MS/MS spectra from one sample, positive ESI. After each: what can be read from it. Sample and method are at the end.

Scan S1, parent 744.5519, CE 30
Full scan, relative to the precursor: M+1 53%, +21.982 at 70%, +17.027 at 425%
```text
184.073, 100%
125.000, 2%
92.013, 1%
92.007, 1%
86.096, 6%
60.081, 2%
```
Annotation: The ion is C41H79NO8P+. Class: Glycerophospholipids. Confidence 1.00. tR 1153 s.

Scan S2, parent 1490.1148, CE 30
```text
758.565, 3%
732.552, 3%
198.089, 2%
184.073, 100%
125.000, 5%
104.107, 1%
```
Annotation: Unknown. tR 1154 s.

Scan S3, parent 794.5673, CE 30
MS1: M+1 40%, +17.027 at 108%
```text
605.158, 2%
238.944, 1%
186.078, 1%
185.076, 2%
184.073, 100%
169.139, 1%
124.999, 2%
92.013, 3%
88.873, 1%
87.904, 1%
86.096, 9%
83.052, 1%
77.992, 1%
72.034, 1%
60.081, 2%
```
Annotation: The ion is C45H81NO8P+. Class: Glycerophospholipids. Confidence 1.00. tR 1154 s.

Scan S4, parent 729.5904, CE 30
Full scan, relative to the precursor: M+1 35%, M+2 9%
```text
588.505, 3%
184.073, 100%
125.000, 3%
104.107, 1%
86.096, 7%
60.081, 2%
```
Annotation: Level 3: SM 36:2;O2 | C41H81N2O6P | [M+H]+. tR 1154 s.

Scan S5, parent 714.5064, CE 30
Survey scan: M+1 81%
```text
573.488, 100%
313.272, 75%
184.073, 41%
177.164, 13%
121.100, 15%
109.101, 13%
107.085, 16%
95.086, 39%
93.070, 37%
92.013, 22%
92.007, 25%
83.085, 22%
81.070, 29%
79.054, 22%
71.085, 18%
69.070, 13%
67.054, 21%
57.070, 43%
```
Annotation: The ion is C39H73NO8P+. Class: Glycerophospholipids. Confidence 0.99. tR 1155 s.

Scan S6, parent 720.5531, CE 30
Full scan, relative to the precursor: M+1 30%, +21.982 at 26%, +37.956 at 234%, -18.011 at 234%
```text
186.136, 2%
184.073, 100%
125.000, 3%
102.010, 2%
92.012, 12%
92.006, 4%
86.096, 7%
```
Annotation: PC 31:0, C39H78NO8P, [M+H]+; phosphatidylcholine by its class-specific fragments. tR 1155 s.

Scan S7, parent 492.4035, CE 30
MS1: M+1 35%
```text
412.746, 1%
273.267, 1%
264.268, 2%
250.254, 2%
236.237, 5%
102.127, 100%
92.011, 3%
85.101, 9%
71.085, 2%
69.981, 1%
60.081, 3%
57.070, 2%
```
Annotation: Tentative composition C30H54NO4+. Confidence 0.81. tR 1156 s.

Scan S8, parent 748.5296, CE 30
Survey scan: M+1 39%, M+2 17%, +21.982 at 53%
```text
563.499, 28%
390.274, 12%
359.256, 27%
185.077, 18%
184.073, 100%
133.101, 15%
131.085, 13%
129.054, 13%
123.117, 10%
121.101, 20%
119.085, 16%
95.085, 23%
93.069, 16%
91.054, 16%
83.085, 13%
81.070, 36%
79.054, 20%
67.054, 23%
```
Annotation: The ion is C43H75NO7P+. Class: Glycerophospholipids. Confidence 1.00. tR 1158 s.

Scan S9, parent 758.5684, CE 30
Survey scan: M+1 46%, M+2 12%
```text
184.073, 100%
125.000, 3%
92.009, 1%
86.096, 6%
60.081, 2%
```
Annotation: [M+H]+ of PC 34:2, C42H80NO8P (rule-based lipid annotation). tR 1158 s.

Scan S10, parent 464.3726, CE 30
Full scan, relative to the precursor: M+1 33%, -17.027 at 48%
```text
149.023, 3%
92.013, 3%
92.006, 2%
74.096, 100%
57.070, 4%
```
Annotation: Tentative composition C28H50NO4+. Confidence 0.78. tR 1159 s.

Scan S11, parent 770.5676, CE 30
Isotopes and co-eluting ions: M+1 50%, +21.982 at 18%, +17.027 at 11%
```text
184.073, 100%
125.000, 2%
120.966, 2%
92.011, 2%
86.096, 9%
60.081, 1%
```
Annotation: The ion is C43H81NO8P+. Class: Glycerophospholipids. Confidence 1.00. tR 1160 s.

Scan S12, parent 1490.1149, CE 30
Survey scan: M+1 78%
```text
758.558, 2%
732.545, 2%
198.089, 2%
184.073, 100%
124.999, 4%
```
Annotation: No confident match or formula. tR 1161 s.

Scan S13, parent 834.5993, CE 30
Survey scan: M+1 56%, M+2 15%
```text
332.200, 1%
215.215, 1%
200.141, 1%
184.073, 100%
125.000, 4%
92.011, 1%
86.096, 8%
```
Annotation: phosphatidylcholine; PC 40:6; C48H84NO8P; [M+H]+. tR 1161 s.

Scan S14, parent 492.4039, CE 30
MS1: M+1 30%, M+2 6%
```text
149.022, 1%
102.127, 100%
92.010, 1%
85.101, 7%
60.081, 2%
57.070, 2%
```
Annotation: Tentative composition C30H54NO4+. Confidence 0.81. tR 1163 s.

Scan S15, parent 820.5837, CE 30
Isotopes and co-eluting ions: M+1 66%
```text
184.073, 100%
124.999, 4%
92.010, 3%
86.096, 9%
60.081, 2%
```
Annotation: The ion is C47H83NO8P+. Class: Glycerophospholipids. Confidence 0.99. tR 1164 s.

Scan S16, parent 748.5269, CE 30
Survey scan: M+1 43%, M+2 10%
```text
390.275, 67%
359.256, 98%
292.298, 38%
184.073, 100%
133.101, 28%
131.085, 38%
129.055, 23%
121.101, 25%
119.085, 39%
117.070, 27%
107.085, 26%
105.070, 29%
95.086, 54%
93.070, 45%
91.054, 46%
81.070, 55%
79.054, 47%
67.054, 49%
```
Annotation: The ion is C43H75NO7P+. Class: Glycerophospholipids. Confidence 1.00. tR 1164 s.

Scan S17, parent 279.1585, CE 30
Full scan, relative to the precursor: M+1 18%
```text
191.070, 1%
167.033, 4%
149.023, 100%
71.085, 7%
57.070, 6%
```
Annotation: The ion is C16H23O4+. Class: Benzene and substituted derivatives. Confidence 1.00. tR 1165 s.

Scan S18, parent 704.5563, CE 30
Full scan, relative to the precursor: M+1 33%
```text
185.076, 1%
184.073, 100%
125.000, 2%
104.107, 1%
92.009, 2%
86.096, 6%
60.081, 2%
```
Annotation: Level 3: PC O-31:1 | C39H78NO7P | [M+H]+. tR 1165 s.

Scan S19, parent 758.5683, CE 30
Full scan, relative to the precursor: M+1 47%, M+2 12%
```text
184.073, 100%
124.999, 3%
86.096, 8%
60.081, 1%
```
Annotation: Lipid PC 34:2 (C42H80NO8P, [M+H]+); chains and positions are not fixed. Confidence 0.97. tR 1165 s.

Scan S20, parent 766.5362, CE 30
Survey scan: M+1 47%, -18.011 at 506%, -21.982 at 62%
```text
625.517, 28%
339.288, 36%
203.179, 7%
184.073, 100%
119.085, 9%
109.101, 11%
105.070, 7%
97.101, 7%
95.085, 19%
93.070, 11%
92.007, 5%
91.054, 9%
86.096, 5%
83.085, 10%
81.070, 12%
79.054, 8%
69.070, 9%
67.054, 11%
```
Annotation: The ion is C43H77NO8P+. Class: Glycerophospholipids. Confidence 0.93. tR 1166 s.

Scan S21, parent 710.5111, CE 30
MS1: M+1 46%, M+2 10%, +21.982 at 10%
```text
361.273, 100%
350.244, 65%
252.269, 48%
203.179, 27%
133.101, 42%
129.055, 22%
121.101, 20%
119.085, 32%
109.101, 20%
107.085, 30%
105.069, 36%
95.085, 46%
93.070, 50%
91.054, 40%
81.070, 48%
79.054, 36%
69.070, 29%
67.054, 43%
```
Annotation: The ion is C40H73NO7P+. Class: Glycerophospholipids. Confidence 0.96. tR 1166 s.

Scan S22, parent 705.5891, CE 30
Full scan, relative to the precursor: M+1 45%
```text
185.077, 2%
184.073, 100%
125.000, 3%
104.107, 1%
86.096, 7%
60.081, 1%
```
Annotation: Fragments are those of a sphingomyelin. Mass fits SM 34:0;O2, C39H81N2O6P, as [M+H]+. tR 1166 s.

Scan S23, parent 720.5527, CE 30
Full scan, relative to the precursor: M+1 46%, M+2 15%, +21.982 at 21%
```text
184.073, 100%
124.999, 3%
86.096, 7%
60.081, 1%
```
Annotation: The ion is C39H79NO8P+. Class: Glycerophospholipids. Confidence 1.00. tR 1168 s.

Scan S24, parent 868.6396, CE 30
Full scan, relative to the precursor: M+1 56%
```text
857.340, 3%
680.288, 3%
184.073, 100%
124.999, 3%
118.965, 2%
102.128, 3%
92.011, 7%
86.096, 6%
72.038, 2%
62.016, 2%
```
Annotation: No annotation. tR 1168 s.

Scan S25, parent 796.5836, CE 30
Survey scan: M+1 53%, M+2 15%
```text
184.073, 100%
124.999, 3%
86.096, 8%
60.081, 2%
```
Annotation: Tentative composition C45H83NO8P+. tR 1169 s.

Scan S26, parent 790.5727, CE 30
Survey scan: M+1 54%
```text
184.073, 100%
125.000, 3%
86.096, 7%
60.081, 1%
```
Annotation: Lipid PC O-38:7 (C46H80NO7P, [M+H]+); chains and positions are not fixed. Confidence 0.92. tR 1169 s.

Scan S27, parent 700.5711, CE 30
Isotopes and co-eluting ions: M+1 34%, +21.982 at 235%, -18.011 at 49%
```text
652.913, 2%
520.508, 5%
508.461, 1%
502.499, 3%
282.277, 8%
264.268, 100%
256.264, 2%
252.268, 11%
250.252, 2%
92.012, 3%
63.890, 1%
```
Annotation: Fragments are those of a hexosylceramide. Mass fits HexCer 18:1;O2/16:0, C40H77NO8, as [M+H]+. Double-bond positions are not determined. tR 1169 s.

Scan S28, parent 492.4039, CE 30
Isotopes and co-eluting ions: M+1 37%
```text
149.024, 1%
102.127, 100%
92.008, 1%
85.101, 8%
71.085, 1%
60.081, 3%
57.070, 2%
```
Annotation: Tentative composition C30H54NO4+. Confidence 0.81. tR 1170 s.

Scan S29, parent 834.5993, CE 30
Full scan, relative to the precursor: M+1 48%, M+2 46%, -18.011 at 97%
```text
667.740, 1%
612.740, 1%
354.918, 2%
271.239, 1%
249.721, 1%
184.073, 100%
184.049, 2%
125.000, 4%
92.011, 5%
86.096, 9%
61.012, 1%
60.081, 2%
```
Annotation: Fragments are those of a phosphatidylcholine. Mass fits PC 40:6, C48H84NO8P, as [M+H]+. Sum composition; the individual chains are not resolved. tR 1171 s.

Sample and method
Sample origin: Mus musculus
Instrument: Thermo Q Exactive Orbitrap
Treatment: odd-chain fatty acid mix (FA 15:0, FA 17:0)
Strain: 3T3-L1
Dose: 100 uM
Genotype: wild type
Material: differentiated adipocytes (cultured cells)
Time: 96 h
Project: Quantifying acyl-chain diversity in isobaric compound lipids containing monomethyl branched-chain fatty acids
